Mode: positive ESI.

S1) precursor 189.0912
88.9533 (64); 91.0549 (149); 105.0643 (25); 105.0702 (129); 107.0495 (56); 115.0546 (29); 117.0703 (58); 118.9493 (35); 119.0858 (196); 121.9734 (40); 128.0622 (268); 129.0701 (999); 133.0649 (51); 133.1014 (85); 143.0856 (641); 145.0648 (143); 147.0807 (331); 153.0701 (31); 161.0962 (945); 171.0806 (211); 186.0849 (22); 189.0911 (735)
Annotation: Ion formula C12H13O2+; adduct and structure open. (p = 1.00). Observed at 206 s.

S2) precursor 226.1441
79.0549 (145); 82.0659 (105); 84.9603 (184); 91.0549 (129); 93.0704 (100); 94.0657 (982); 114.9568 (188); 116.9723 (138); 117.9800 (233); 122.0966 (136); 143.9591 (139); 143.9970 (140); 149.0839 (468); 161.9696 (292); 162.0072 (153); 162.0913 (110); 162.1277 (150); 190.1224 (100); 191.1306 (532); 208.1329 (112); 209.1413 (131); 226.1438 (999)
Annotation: Ion formula C12H20NO3+; adduct and structure open. (p = 0.97). Observed at 214 s.

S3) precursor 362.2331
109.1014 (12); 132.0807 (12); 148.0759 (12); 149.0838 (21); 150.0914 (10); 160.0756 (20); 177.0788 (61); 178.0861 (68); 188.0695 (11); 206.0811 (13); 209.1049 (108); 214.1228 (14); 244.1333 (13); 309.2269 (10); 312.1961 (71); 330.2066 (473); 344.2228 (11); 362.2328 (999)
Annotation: Ion C21H32NO4+, likely [M+H]+ of C21H31NO4; structure open. (p = 0.91). Observed at 215 s.

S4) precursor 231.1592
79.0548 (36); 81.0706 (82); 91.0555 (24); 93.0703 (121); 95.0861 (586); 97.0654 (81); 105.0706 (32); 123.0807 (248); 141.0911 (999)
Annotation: Ion C12H23O4+, likely [M+H]+ of C12H22O4; structure open. (p = 0.98). Observed at 207 s.

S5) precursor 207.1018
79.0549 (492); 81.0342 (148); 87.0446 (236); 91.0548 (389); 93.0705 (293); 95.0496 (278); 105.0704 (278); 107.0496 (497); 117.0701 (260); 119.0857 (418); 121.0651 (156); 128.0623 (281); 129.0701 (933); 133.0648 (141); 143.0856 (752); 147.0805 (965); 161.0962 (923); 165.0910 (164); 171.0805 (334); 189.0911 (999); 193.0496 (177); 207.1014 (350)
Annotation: Ion formula C12H15O3+; adduct and structure open. (p = 1.00). Observed at 205 s.

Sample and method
Organism or sample type: Stachytarpheta cayennensis
Instrument: Q Exactive
This injection: material: plant; extract: methanol-water (4:1); method: C18 reverse phase, positive mode, Q Exactive; latitude and longitude as deposited: 21.64 N, 158.07 W
Data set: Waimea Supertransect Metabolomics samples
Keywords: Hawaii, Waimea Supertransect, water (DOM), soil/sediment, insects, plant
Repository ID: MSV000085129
